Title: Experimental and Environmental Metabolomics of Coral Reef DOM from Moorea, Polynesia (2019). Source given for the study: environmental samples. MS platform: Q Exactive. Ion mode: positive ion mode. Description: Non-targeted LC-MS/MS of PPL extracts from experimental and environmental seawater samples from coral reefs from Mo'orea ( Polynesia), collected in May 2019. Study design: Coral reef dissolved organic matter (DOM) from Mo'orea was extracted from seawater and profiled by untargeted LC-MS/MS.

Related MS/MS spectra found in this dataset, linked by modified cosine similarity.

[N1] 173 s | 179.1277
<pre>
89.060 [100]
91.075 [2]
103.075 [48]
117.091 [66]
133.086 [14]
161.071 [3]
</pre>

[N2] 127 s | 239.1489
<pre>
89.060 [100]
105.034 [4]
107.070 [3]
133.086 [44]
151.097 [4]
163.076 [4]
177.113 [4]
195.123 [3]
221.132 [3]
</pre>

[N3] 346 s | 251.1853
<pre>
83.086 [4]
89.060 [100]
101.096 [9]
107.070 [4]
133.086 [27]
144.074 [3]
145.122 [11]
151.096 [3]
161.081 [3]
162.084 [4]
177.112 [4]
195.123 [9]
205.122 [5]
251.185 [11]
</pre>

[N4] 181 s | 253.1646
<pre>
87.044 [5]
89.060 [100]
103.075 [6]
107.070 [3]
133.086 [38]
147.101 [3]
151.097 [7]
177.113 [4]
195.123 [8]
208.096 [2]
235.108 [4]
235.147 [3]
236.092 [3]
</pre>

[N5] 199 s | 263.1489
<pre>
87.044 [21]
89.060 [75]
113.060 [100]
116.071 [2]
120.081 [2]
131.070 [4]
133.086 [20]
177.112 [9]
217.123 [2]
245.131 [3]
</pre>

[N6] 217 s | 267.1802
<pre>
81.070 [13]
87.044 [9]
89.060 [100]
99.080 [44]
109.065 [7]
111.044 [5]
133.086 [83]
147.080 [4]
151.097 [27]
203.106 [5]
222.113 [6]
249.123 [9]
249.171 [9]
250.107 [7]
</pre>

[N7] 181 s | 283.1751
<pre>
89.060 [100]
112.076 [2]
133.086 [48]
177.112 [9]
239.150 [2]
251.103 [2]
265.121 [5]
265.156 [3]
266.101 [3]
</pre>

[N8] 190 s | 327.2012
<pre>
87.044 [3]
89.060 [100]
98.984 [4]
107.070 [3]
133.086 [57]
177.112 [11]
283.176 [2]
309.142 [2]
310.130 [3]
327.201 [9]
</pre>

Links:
N7 vs N2: delta m/z 44.026, +C2H4O
N7 vs N4: delta m/z 30.011, +CH2O
N7 vs N5: delta m/z 20.026, +H4O
N8 vs N2: delta m/z 88.052, +C4H8O2
N2 vs N1: delta m/z 60.021, +C2H4O2
N4 vs N3: delta m/z 1.979, +O -CH2
N6 vs N4: delta m/z 14.016, +CH2

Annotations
N7: Neutral formula C12H26O7 ([M+H]+); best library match Hexaethylene glycol, SMILES C(O)COCCOCCOCCOCCOCCO.
N2: The ion is C10H23O6+.
N4: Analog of Tetraethyleneglycol monobutyl ether (CCCCOCCOCCOCCOCCO); mass difference +1.9793, +O -CH2. Ion C11H25O6+, neutral C11H24O6. The link is tentative.
N5: The ion is C12H23O6+.
N8: The ion is C14H31O8+.
N1: The ion is C8H19O4+. Likely class: Organooxygen compounds.
N3: [M+H]+ of Tetraethyleneglycol monobutyl ether (C12H26O5); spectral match. CCCCOCCOCCOCCOCCO
N6: Likely formula C12H26O6 ([M+H]+, ion C12H27O6+).
